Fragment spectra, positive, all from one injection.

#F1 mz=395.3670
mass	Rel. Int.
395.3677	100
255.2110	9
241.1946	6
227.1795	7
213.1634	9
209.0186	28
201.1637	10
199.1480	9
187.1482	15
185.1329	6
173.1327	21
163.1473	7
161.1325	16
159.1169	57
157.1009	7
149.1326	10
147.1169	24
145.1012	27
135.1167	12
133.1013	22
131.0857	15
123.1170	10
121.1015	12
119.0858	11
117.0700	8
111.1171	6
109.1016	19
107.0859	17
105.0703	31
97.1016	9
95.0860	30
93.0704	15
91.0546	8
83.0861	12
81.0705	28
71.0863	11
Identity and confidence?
Ion formula C29H47+; adduct and structure open. Likely class: Steroids and steroid derivatives. RT 828 s.
Chance of each structure for C29H50O2 [M+H-2H2O]+: Ikshusterol, CCC(CCC(C)C1CCC2C3C(O)C=C4CC(O)CCC4(C)C3CCC12C)C(C)C, p=9% | CCC(CCC(C)C1CCC2C3CC=C4CC(O)CCC4(C)C3CC(O)C12C)C(C)C, p=4% | other, p=87%
Peak assignments: 71.0863 C5H11+ | 81.0705 C6H9+ | 83.0861 C6H11+ | 91.0546 C7H7+ | 93.0704 C7H9+ | 95.0860 C7H11+ | 97.1016 C7H13+ | 105.0703 C8H9+ | 107.0859 C8H11+ | 109.1016 C8H13+ | 111.1171 C8H15+ | 117.0700 C9H9+ | 119.0858 C9H11+ | 121.1015 C9H13+ | 123.1170 C9H15+ | 131.0857 C10H11+ | 133.1013 C10H13+ | 135.1167 C10H15+ | 145.1012 C11H13+ | 147.1169 C11H15+ | 149.1326 C11H17+ | 157.1009 C12H13+ | 159.1169 C12H15+ | 161.1325 C12H17+ | 173.1327 C13H17+ | 185.1329 C14H17+ | 187.1482 C14H19+ | 199.1480 C15H19+ | 201.1637 C15H21+ | 213.1634 C16H21+ | 227.1795 C17H23+ | 255.2110 C19H27+ | 395.3677 C29H47+ (precursor)

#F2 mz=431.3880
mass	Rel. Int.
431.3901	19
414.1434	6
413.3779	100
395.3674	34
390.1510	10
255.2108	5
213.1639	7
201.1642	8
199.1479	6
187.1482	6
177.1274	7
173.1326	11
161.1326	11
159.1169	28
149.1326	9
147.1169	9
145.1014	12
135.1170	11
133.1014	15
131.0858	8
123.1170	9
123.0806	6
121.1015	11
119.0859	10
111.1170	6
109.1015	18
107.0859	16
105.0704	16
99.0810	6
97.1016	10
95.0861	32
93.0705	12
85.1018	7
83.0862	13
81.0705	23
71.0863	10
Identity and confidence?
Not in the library, but it fragments like a known compound (CC(C)CCCC(C)C1CCC2C3CC4OC45CC(O)CCC5(C)C3CCC12C) offset by +28.0313 = +C2H4. That gives C29H50O2 ([M+H]+). The link is tentative. RT 834 s.
Peak assignments: 71.0863 C5H11+ | 81.0705 C6H9+ | 83.0862 C6H11+ | 93.0705 C7H9+ | 95.0861 C7H11+ | 97.1016 C7H13+ | 105.0704 C8H9+ | 107.0859 C8H11+ | 109.1015 C8H13+ | 111.1170 C8H15+ | 119.0859 C9H11+ | 121.1015 C9H13+ | 123.1170 C9H15+ | 131.0858 C10H11+ | 133.1014 C10H13+ | 135.1170 C10H15+ | 145.1014 C11H13+ | 147.1169 C11H15+ | 149.1326 C11H17+ | 159.1169 C12H15+ | 161.1326 C12H17+ | 173.1326 C13H17+ | 177.1274 C12H17O+ | 187.1482 C14H19+ | 199.1479 C15H19+ | 201.1642 C15H21+ | 213.1639 C16H21+ | 395.3674 C29H47+ (loss of 2 H2O) | 413.3779 C29H49O+ (loss of H2O) | 431.3901 C29H51O2+ (precursor)

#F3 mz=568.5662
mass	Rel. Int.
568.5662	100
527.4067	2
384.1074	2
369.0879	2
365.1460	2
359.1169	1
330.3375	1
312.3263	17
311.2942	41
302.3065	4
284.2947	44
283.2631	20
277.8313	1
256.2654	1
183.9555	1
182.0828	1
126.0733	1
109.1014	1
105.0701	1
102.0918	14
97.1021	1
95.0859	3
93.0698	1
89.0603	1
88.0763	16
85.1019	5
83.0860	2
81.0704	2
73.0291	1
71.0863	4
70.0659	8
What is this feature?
Ion formula C36H74NO3+; adduct and structure open. Likely class: Fatty Acyls. RT 847 s.
Peak assignments: 71.0863 C5H11+ | 81.0704 C6H9+ | 83.0860 C6H11+ | 85.1019 C6H13+ | 95.0859 C7H11+ | 283.2631 C18H35O2+ | 284.2947 C18H38NO+ | 302.3065 C18H40NO2+ | 311.2942 C20H39O2+ | 312.3263 C20H42NO+ | 568.5662 C36H74NO3+ (precursor)

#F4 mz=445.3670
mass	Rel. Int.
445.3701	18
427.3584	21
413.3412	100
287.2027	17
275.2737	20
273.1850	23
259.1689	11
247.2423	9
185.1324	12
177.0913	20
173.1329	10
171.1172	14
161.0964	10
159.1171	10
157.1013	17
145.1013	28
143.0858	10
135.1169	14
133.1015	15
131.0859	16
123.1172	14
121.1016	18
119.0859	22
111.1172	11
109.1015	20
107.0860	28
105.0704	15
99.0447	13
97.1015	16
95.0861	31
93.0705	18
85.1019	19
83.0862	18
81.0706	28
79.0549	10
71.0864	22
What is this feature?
Ion formula C29H49O3+; adduct and structure open. RT 849 s.
Peak assignments: 71.0864 C5H11+ | 79.0549 C6H7+ | 81.0706 C6H9+ | 83.0862 C6H11+ | 85.1019 C6H13+ | 93.0705 C7H9+ | 95.0861 C7H11+ | 97.1015 C7H13+ | 99.0447 C5H7O2+ | 105.0704 C8H9+ | 107.0860 C8H11+ | 109.1015 C8H13+ | 111.1172 C8H15+ | 119.0859 C9H11+ | 121.1016 C9H13+ | 123.1172 C9H15+ | 131.0859 C10H11+ | 133.1015 C10H13+ | 135.1169 C10H15+ | 143.0858 C11H11+ | 145.1013 C11H13+ | 157.1013 C12H13+ | 159.1171 C12H15+ | 161.0964 C11H13O+ | 171.1172 C13H15+ | 173.1329 C13H17+ | 177.0913 C11H13O2+ | 185.1324 C14H17+ | 247.2423 C18H31+ | 273.1850 C18H25O2+ | 275.2737 C20H35+ | 413.3412 C28H45O2+ (loss of CH4O) | 427.3584 C29H47O2+ (loss of H2O) | 445.3701 C29H49O3+ (precursor)

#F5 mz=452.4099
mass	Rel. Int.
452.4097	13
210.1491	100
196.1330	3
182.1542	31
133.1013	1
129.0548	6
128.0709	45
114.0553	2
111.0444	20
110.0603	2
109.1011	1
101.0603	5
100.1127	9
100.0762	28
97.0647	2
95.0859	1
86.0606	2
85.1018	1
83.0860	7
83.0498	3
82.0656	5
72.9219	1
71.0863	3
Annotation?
Tentative composition C28H54NO3+. RT 879 s.
Peak assignments: 82.0656 C5H8N+ | 83.0860 C6H11+ | 100.0762 C5H10NO+ | 100.1127 C6H14N+ | 101.0603 C5H9O2+ | 111.0444 C6H7O2+ | 128.0709 C6H10NO2+ | 129.0548 C6H9O3+ | 182.1542 C11H20NO+ | 210.1491 C12H20NO2+ | 452.4097 C28H54NO3+ (precursor)

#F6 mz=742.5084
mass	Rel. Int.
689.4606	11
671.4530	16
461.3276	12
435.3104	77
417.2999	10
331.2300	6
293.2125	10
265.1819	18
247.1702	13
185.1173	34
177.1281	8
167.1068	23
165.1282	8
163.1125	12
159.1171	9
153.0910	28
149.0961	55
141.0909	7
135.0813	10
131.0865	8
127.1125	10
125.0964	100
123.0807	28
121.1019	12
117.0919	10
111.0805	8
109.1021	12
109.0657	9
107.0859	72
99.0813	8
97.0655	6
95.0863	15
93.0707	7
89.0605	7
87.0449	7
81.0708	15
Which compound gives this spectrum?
Nigericin, COC1CC(CC2CCC(C)C(C(C)C(=O)O)O2)OC2(OC(C)(C3CCC(C)(C4OC(C5OC(O)(CO)C(C)CC5C)CC4C)O3)CC2C)C1C or a close isomer (C40H68O11, [M+NH4]+). RT 879 s.
Chance of each structure for C40H68O11 [M+NH4]+: Nigericin, COC1CC(CC2CCC(C)C(C(C)C(=O)O)O2)OC2(OC(C)(C3CCC(C)(C4OC(C5OC(O)(CO)C(C)CC5C)CC4C)O3)CC2C)C1C, p=20% | Abierixin, COC1CC(CC(O)CCC(C)C=C(C)C(=O)O)OC2(OC(C)(C3CCC(C)(C4OC(C5OC(O)(CO)C(C)CC5C)CC4C)O3)CC2C)C1C, p=6% | COC(=O)C(C)C1OC(CC2CC(O)C(C)C3(O2)OC(C)(C2CCC(C)(C4OC(C5OC(O)(CO)C(C)CC5C)CC4C)O2)CC3C)CCC1C (in silico), p=4% | other, p=70%
Peak assignments: 81.0708 C6H9+ | 87.0449 C4H7O2+ | 93.0707 C7H9+ | 95.0863 C7H11+ | 97.0655 C6H9O+ | 99.0813 C6H11O+ | 107.0859 C8H11+ | 109.0657 C7H9O+ | 109.1021 C8H13+ | 111.0805 C7H11O+ | 117.0919 C6H13O2+ | 121.1019 C9H13+ | 123.0807 C8H11O+ | 125.0964 C8H13O+ | 127.1125 C8H15O+ | 131.0865 C10H11+ | 135.0813 C9H11O+ | 141.0909 C8H13O2+ | 149.0961 C10H13O+ | 153.0910 C9H13O2+ | 159.1171 C12H15+ | 163.1125 C11H15O+ | 165.1282 C11H17O+ | 167.1068 C10H15O2+ | 177.1281 C12H17O+ | 185.1173 C10H17O3+ | 247.1702 C16H23O2+ | 293.2125 C18H29O3+ | 417.2999 C26H41O4+ | 435.3104 C26H43O5+ | 461.3276 C28H45O5+ | 671.4530 C40H63O8+ (loss of H9NO3)

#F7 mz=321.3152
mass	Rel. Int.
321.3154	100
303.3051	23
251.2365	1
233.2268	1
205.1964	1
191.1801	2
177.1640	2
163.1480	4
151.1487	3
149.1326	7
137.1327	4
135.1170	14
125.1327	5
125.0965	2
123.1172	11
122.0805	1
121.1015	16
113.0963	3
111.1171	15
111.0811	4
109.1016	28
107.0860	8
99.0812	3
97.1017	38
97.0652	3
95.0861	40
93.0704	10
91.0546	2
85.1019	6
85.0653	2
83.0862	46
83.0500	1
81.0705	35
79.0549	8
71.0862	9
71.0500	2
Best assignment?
Ion formula C22H41O+; adduct and structure open. Likely class: Fatty Acyls. May be an in-source fragment. RT 887 s.
Peak assignments: 71.0500 C4H7O+ | 71.0862 C5H11+ | 79.0549 C6H7+ | 81.0705 C6H9+ | 83.0862 C6H11+ | 85.1019 C6H13+ | 93.0704 C7H9+ | 95.0861 C7H11+ | 97.0652 C6H9O+ | 97.1017 C7H13+ | 99.0812 C6H11O+ | 107.0860 C8H11+ | 109.1016 C8H13+ | 111.0811 C7H11O+ | 111.1171 C8H15+ | 113.0963 C7H13O+ | 121.1015 C9H13+ | 123.1172 C9H15+ | 125.0965 C8H13O+ | 125.1327 C9H17+ | 135.1170 C10H15+ | 137.1327 C10H17+ | 149.1326 C11H17+ | 151.1487 C11H19+ | 163.1480 C12H19+ | 177.1640 C13H21+ | 303.3051 C22H39+ (loss of H2O) | 321.3154 C22H41O+ (precursor)

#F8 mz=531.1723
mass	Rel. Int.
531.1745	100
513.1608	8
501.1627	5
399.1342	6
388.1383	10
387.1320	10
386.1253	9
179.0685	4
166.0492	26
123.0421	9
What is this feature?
The ion is best explained as C23H22F3N8O4+. RT 888 s.
Peak assignments: 386.1253 C21H16N5O3+ | 501.1627 C22H20F3N8O3+ (loss of CH2O) | 513.1608 C23H20F3N8O3+ (loss of H2O) | 531.1745 C23H22F3N8O4+ (precursor)

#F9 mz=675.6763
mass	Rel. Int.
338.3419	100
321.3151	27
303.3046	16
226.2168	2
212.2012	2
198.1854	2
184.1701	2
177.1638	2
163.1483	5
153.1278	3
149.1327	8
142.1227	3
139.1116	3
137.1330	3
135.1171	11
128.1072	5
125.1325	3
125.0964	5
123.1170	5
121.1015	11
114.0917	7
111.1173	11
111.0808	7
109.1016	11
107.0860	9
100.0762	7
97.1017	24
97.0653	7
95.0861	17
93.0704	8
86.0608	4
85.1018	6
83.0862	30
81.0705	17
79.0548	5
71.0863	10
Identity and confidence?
Ion formula C44H87N2O2+; adduct and structure open. Likely class: Fatty Acyls. RT 888 s.
Peak assignments: 71.0863 C5H11+ | 79.0548 C6H7+ | 81.0705 C6H9+ | 83.0862 C6H11+ | 85.1018 C6H13+ | 86.0608 C4H8NO+ | 93.0704 C7H9+ | 95.0861 C7H11+ | 97.0653 C6H9O+ | 97.1017 C7H13+ | 100.0762 C5H10NO+ | 107.0860 C8H11+ | 109.1016 C8H13+ | 111.0808 C7H11O+ | 111.1173 C8H15+ | 114.0917 C6H12NO+ | 121.1015 C9H13+ | 123.1170 C9H15+ | 125.0964 C8H13O+ | 128.1072 C7H14NO+ | 135.1171 C10H15+ | 149.1327 C11H17+ | 163.1483 C12H19+ | 303.3046 C22H39+ | 321.3151 C22H41O+ | 338.3419 C22H44NO+

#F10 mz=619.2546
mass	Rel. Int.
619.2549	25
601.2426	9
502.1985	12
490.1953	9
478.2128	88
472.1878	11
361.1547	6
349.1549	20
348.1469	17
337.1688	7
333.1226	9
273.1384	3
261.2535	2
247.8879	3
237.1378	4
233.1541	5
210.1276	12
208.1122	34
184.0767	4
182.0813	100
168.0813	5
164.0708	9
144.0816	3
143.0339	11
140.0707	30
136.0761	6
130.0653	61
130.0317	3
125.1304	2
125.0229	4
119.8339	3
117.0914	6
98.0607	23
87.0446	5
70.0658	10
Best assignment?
Ion C29H32FN10O5+; neutral C29H31FN10O5, RDBE 19; structure open. RT 899 s.
Peak assignments: 70.0658 C4H8N+ | 87.0446 C4H7O2+ | 98.0607 C5H8NO+ | 117.0914 C6H13O2+ | 130.0653 C9H8N+ | 136.0761 C8H10NO+ | 140.0707 C7H10NO2+ | 143.0339 C6H7O4+ | 164.0708 C9H10NO2+ | 168.0813 C12H10N+ | 182.0813 C9H12NO3+ | 208.1122 C15H14N+ | 210.1276 C15H16N+ | 233.1541 C15H21O2+ | 337.1688 C16H22FN4O3+ | 490.1953 C23H24N9O4+ | 601.2426 C29H30FN10O4+ (loss of H2O) | 619.2549 C29H32FN10O5+ (precursor)

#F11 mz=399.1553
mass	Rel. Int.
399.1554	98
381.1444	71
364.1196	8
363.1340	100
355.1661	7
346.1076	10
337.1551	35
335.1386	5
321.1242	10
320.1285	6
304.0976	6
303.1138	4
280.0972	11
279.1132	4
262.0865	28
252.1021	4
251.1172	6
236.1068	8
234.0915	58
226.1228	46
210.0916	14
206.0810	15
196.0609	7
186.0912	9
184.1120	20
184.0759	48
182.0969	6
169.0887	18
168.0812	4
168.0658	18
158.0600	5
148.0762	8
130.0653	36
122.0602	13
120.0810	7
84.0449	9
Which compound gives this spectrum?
Best formula C21H22N2O6 as [M+H]+; not identified further. RT 937 s.
Peak assignments: 84.0449 C4H6NO+ | 120.0810 C8H10N+ | 122.0602 C7H8NO+ | 130.0653 C9H8N+ | 148.0762 C9H10NO+ | 158.0600 C10H8NO+ | 168.0658 C8H10NO3+ | 169.0887 C12H11N+• | 182.0969 C13H12N+ | 184.0759 C12H10NO+ | 184.1120 C13H14N+ | 186.0912 C12H12NO+ | 196.0609 C9H10NO4+ | 206.0810 C11H12NO3+ | 210.0916 C14H12NO+ | 226.1228 C15H16NO+ | 234.0915 C16H12NO+ | 236.1068 C16H14NO+ | 262.0865 C17H12NO2+ | 279.1132 C17H15N2O2+ | 280.0972 C17H14NO3+ | 303.1138 C19H15N2O2+ (loss of C2H8O4) | 304.0976 C19H14NO3+ (loss of C2H9NO3) | 320.1285 C20H18NO3+ (loss of CH5NO3) | 321.1242 C19H17N2O3+ (loss of C2H6O3) | 337.1551 C20H21N2O3+ (loss of CH2O3) | 346.1076 C21H16NO4+ (loss of 2 H2O + NH3) | 355.1661 C20H23N2O4+ (loss of CO2) | 363.1340 C21H19N2O4+ (loss of 2 H2O) | 364.1196 C21H18NO5+ (loss of H2O + NH3) | 381.1444 C21H21N2O5+ (loss of H2O) | 399.1554 C21H23N2O6+ (precursor)

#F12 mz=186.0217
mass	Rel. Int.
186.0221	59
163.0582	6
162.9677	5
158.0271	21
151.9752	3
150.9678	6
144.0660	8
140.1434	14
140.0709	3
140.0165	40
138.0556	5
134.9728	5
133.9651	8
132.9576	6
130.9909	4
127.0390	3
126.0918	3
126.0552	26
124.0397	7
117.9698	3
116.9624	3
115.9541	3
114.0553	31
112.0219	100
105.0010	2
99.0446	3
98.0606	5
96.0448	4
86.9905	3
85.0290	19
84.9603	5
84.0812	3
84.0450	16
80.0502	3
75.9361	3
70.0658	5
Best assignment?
Ion formula C7H8NO3S+; adduct and structure open. Likely class: Carboxylic acids and derivatives. RT 947 s.
Peak assignments: 70.0658 C4H8N+ | 84.0450 C4H6NO+ | 85.0290 C4H5O2+ | 96.0448 C5H6NO+ (loss of C2H2O2S) | 98.0606 C5H8NO+ (loss of C2O2S) | 112.0219 C5H6NS+ (loss of C2H2O3) | 114.0553 C5H8NO2+ (loss of C2OS) | 124.0397 C6H6NO2+ (loss of CH2OS) | 126.0552 C6H8NO2+ (loss of COS) | 138.0556 C7H8NO2+ (loss of OS) | 140.0165 C6H6NOS+ (loss of CH2O2) | 158.0271 C6H8NO2S+ (loss of CO) | 186.0221 C7H8NO3S+ (precursor)

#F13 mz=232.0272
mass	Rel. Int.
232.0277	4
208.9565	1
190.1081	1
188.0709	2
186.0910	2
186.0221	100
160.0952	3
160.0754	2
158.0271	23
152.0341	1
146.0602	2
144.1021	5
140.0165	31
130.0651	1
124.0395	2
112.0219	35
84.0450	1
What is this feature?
Ion C8H10NO5S+, likely [M+H]+ of C8H9NO5S; structure open. Likely class: Carboxylic acids and derivatives. RT 947 s.
Chance of each structure for C8H9NO5S [M+H]+: O=C(O)C1CSC2(C(=O)O)CCC(=O)N12, p=21% | other, p=79%
Peak assignments: 112.0219 C5H6NS+ | 140.0165 C6H6NOS+ (loss of C2H4O4) | 158.0271 C6H8NO2S+ (loss of C2H2O3) | 186.0221 C7H8NO3S+ (loss of CH2O2) | 232.0277 C8H10NO5S+ (precursor)

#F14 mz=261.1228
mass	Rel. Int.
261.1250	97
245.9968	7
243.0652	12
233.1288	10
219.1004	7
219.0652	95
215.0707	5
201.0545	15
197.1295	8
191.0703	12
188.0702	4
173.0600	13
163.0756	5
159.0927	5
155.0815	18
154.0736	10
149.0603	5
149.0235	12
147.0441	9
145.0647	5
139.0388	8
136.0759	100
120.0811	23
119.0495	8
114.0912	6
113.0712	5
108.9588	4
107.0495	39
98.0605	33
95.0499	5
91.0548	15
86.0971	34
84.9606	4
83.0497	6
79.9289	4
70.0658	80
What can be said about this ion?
cyclo(tyrosyl-prolyl), O=C1NC(Cc2ccc(O)cc2)C(=O)N2CCCC12 or a close isomer (C14H16N2O3, [M+H]+). Likely class: Carboxylic acids and derivatives. RT 950 s.
Chance of each structure for C14H16N2O3 [M+H]+: cyclo(tyrosyl-prolyl), O=C1NC(Cc2ccc(O)cc2)C(=O)N2CCCC12, p=18% | other, p=82%
Peak assignments: 70.0658 C4H8N+ | 83.0497 C5H7O+ | 86.0971 C5H12N+ | 91.0548 C7H7+ | 95.0499 C6H7O+ | 98.0605 C5H8NO+ | 107.0495 C7H7O+ | 113.0712 C5H9N2O+ | 114.0912 C6H12NO+ | 119.0495 C8H7O+ | 120.0811 C8H10N+ | 136.0759 C8H10NO+ | 139.0388 C7H7O3+ | 145.0647 C10H9O+ | 147.0441 C9H7O2+ | 149.0235 C8H5O3+ | 149.0603 C9H9O2+ | 155.0815 C7H11N2O2+ | 159.0927 C10H11N2+ | 163.0756 C10H11O2+ (loss of C4H6N2O) | 173.0600 C11H9O2+ (loss of C3H8N2O) | 188.0702 C11H10NO2+ (loss of C3H7NO) | 191.0703 C11H11O3+ (loss of C3H6N2) | 201.0545 C12H9O3+ (loss of C2H8N2) | 215.0707 C13H11O3+ (loss of CH6N2) | 233.1288 C13H17N2O2+ (loss of CO) | 261.1250 C14H17N2O3+ (precursor)

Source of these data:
Acquired on: Q Exactive
Study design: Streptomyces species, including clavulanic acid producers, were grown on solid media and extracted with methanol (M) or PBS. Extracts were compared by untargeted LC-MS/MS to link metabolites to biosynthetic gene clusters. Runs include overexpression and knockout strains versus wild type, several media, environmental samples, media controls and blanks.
Run type: blank
Dataset: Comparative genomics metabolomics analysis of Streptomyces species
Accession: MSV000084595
